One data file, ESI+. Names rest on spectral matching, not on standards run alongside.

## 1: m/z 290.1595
55.0544 (14) <C4H7+>;
57.0338 (5) <C3H5O+>;
59.0495 (5) <C3H7O+>;
60.0811 (14) <C3H10N+>;
83.0493 (12) <C5H7O+>;
84.0809 (4) <C5H10N+>;
85.0286 (100) <C4H5O2+>;
101.0598 (12) <C5H9O2+>;
111.0443 (22) <C6H7O2+>;
129.0543 (14) <C6H9O3+>;
144.1012 (4) <C7H14NO2+>;
147.0649 (8);
213.0749 (17) <C10H13O5+ (C3H11NO lost)>;
231.0869 (18) <C10H15O6+ (C3H9N lost)>;
290.1602 (76) <C13H24NO6+ precursor>
Annotation?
Lipid CAR 6:1;O2 (C13H23NO6, [M+H]+), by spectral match. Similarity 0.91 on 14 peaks. Retention time: 10.3 min.

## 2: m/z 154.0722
55.0295 (13) <C2H3N2+ (C3H5N3O lost)>;
82.0398 (14) <C3H4N3+ (C2H4N2O lost)>;
95.0600 (13);
99.0661 (3);
109.0514 (14) <C4H5N4+ (CH3NO lost)>;
119.0349 (6) <C5H3N4+ (H2O + NH3 lost)>;
126.0553 (3);
126.0779 (100);
136.0614 (26) <C5H6N5+ (H2O lost)>;
137.0456 (10) <C5H5N4O+ (NH3 lost)>;
154.0719 (78) <C5H8N5O+ precursor>
What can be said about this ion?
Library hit: Nc1ncnc(N)c1NC=O; C5H7N5O; [M+H]+. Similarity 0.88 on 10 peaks. Retention time: 10.4 min.

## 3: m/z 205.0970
91.0543 (21) <C7H7+>;
100.0213 (4);
115.0540 (23) <C9H7+ (C2H6N2O2 lost)>;
117.0567 (17) <C8H7N+•>;
117.0698 (6);
118.0651 (85) <C8H8N+ (*c1c[nH]c2ccccc12)>;
130.0654 (12) <C9H8N+ indolylmethyl (quinolinium)>;
132.0807 (14) <C9H10N+ (*Cc1c[nH]c2ccccc12)>;
142.0653 (12) <C10H8N+ (CH5NO2 lost)>;
143.0727 (21) <C10H9N+•>;
144.0813 (19) <C10H10N+ (CH3NO2 lost)>;
146.0600 (69) <C9H8NO+ (C2H5NO lost)>;
159.0928 (10);
170.0609 (7) <C11H8NO+ (H2O + NH3 lost)>;
188.0709 (100) <C11H10NO2+ (NH3 lost)>
What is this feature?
Level 2: Tryptophan | C11H12N2O2 | [M+H]+ | [nH]1cc(CC(N)C(=O)O)c2ccccc12. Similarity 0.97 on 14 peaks. Retention time: 10.4 min.

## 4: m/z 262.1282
57.0338 (5) <C3H5O+>;
58.0656 (6);
59.0730 (4);
60.0811 (17) <C3H10N+>;
73.0282 (3) <C3H5O2+>;
84.0810 (7);
85.0287 (100) <C4H5O2+>;
101.0231 (4) <C4H5O3+>;
103.0387 (6) <C4H7O3+>;
144.1015 (6) <C7H14NO2+>;
203.0556 (7) <C8H11O6+ (C3H9N lost)>;
218.1395 (4);
262.1282 (71) <C11H20NO6+ precursor>
Best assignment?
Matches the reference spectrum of CAR 4:1;O2: C11H19NO6, ion [M+H]+. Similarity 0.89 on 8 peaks. Retention time: 10.6 min.

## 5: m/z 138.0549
53.0389 (2) <C4H5+ (C3H3NO2 lost)>;
65.0386 (3) <C5H5+ (C2H3NO2 lost)>;
67.0544 (2) <C5H7+ (C2HNO2 lost)>;
78.0337 (2) <C5H4N+ (C2H4O2 lost)>;
79.0411 (2);
91.0543 (2);
92.0497 (4) <C6H6N+ (CH2O2 lost)>;
93.0572 (3) <C6H7N+•>;
93.0699 (1);
94.0650 (23) <C6H8N+ (CO2 lost)>;
96.0442 (7) <C5H6NO+ (C2H2O lost)>;
103.0535 (2);
109.0752 (1);
110.0598 (20) <C6H8NO+ (CO lost)>;
121.0647 (9);
125.0466 (1);
138.0554 (100) <C7H8NO2+ precursor>
Annotation?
[M+H]+, C7H7NO2, C[n+]1cccc(C(=O)[O-])c1, Trigonelline [level 2]. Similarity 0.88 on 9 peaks. Retention time: 10.6 min.

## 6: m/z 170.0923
56.0499 (7) <C3H6N+>;
68.0497 (13) <C4H6N+>;
81.0448 (11) <C4H5N2+ (*c1cn(C)cn1)>;
82.0652 (4) <C5H8N+ (C2H4N2O2 lost)>;
83.0601 (21) <C4H7N2+ (*c1cn(C)cn1)>;
95.0602 (47) <C5H7N2+ (*Cc1cn(C)cn1)>;
96.0685 (100);
97.0757 (21) <C5H9N2+ (*Cc1cn(C)cn1)>;
109.0763 (54) <C6H9N2+ (CH3NO2 lost)>;
124.0867 (67) <C6H10N3+ (CH2O2 lost)>;
125.0706 (8) <C6H9N2O+ (CH3NO lost)>;
126.1024 (16) <C6H12N3+ (CO2 lost)>;
153.0667 (4) <C7H9N2O2+ (NH3 lost)>;
170.0926 (81) <C7H12N3O2+ precursor>
What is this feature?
Neutral formula C7H11N3O2 ([M+H]+); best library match 1-Methyl-L-histidine, SMILES Cn1cnc(CC(N)C(=O)O)c1. Retention time: 10.8 min.

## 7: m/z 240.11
81.0446 (4);
83.0599 (4);
84.0809 (12);
85.0508 (4);
86.0346 (4);
94.0285 (5);
96.0558 (4);
97.0511 (4);
98.0582 (14);
108.0559 (7);
109.0396 (13);
121.0507 (8);
127.0614 (13) <C4H7N4O+>;
136.0874 (7);
152.0569 (5);
154.0721 (14) <C5H8N5O+ (C4H6O2 lost)>;
164.0574 (8);
165.0647 (100) <C6H7N5O+•>;
166.0728 (34) <C6H8N5O+ (*C1=Nc2c([nH]c(N)nc2=O)NC1)>;
168.0887 (48) <C6H10N5O+ (C3H4O2 lost)>;
178.0721 (5) <C7H8N5O+ (C2H6O2 lost)>;
179.0796 (37) <C7H9N5O+•>;
180.0882 (17) <C7H10N5O+ (C2H4O2 lost)>;
195.0765 (18);
196.0827 (96) <C7H10N5O2+ (C2H4O lost)>;
212.2189 (4);
222.0986 (29) <C9H12N5O2+ (H2O lost)>;
240.1082 (69) <C9H14N5O3+ precursor>
Annotation?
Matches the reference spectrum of Dihydrobiopterin. Formula C9H13N5O3, ion [M+H]+, structure O=c1nc(N)[nH]c2c1N=C(C(O)C(C)O)CN2. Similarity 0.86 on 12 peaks. Retention time: 10.9 min.

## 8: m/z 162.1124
55.0544 (4);
57.0336 (3) <C3H5O+>;
58.0656 (5) <C3H8N+>;
59.0730 (3);
60.0811 (22) <C3H10N+>;
70.0651 (7);
73.0649 (2);
84.0809 (2);
85.0286 (19) <C4H5O2+ (C3H11NO lost)>;
90.0547 (1);
98.0602 (27);
102.0910 (21) <C5H12NO+ (C2H4O2 lost)>;
103.0388 (29) <C4H7O3+ (C3H9N lost)>;
116.0712 (9);
144.0652 (4);
162.1118 (100) <C7H16NO3+ precursor>
Best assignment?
Formula C7H15NO3, ion [M+H]+. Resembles Carnitine (C[N+](C)(C)CC(O)CC(=O)[O-]) but not peak for peak; possibly an isomer. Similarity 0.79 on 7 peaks. Retention time: 10.9 min.

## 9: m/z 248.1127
57.0336 (5) <C3H5O+>;
58.0652 (10) <C3H8N+ dimethyliminium>;
59.0732 (7);
60.0811 (23) <C3H10N+ protonated trimethylamine>;
84.0811 (8);
85.0287 (100) <C4H5O2+ acylcarnitine marker>;
87.0071 (4);
144.1012 (13) <C7H14NO2+ (*C(CC(=O)[O-])C[N+](C)(C)C)>;
189.0387 (4);
204.1223 (7) <C9H18NO4+ (CO2 lost)>;
248.1128 (87) <C10H18NO6+ precursor>
What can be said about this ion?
[M+H]+ of Malonylcarnitine (C10H17NO6); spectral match. C[N+](C)(C)CC(CC(=O)[O-])OC(=O)CC(=O)O. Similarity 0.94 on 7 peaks. Retention time: 11.1 min.

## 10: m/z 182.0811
53.0389 (5) <C4H5+>;
65.0386 (8) <C5H5+>;
91.0544 (91) <C7H7+ (C2H5NO3 lost)>;
95.0487 (25) <C6H7O+ (C3H5NO2 lost)>;
107.0487 (10) <C7H7O+ (C2H5NO2 lost)>;
114.0659 (16);
119.0486 (39) <C8H7O+ (CH5NO2 lost)>;
121.9653 (4);
123.0444 (46) <C7H7O2+ (C2H5NO lost)>;
129.0542 (5);
136.0754 (100) <C8H10NO+ (CH2O2 lost)>;
143.1185 (7);
147.0439 (13) <C9H7O2+ (H2O + NH3 lost)>;
162.1117 (10);
165.0546 (44) <C9H9O3+ (NH3 lost)>;
170.0926 (28);
182.0808 (15) <C9H12NO3+ precursor>
What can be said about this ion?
[M+H]+, C9H11NO3, NC(Cc1ccc(O)cc1)C(=O)O, Tyrosine [level 2]. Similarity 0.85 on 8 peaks. Retention time: 11.4 min.

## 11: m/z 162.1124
57.0336 (3) <C3H5O+>;
58.0650 (5) <C3H8N+>;
59.0730 (2);
60.0811 (25) <C3H10N+>;
70.0649 (4);
85.0286 (17) <C4H5O2+ (C3H11NO lost)>;
85.0642 (1);
87.0441 (8);
98.0601 (11);
102.0547 (2);
102.0908 (12) <C5H12NO+ (C2H4O2 lost)>;
103.0387 (33) <C4H7O3+ (C3H9N lost)>;
116.0710 (1);
116.1066 (1);
120.0651 (1);
126.0916 (1);
144.0651 (2);
146.9128 (1);
162.1118 (100) <C7H16NO3+ precursor>
Best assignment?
C7H15NO3, [M+H]+: Carnitine or an isomer (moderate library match). C[N+](C)(C)CC(O)CC(=O)[O-]. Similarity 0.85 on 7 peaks. Retention time: 11.4 min.

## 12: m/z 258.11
55.0546 (7);
58.0655 (3) <C3H8N+>;
60.0810 (13) <C3H10N+>;
71.0731 (10);
82.0651 (21);
85.0286 (16);
86.0967 (30) <C5H12N+>;
98.9838 (24) <H4O4P+>;
104.1072 (100) <C5H14NO+>;
125.0001 (34) <C2H6O4P+>;
128.0710 (18);
184.0728 (10) <C5H15NO4P+ (C3H6O2 lost)>;
212.0923 (16);
213.0976 (28);
258.1095 (13) <C8H21NO6P+ precursor>
Identity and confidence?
C8H20NO6P, [M+H]+: Glycero-3-phosphocholine or an isomer (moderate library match). C[N+](C)(C)CCOP(=O)([O-])OCC(O)CO. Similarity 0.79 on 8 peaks. Retention time: 11.6 min.

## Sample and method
Species: Homo sapiens
Acquired on: Q Exactive
Study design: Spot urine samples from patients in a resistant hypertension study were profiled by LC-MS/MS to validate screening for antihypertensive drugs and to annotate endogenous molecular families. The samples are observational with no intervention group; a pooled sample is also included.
Extract: chloroform/methanol/water (1:3:1)
Clinical group: resistant hypertension patients
Method: pHILIC, Q Exactive, positive mode MS/MS
Material: urine
Smoking: ExSmoker
Project: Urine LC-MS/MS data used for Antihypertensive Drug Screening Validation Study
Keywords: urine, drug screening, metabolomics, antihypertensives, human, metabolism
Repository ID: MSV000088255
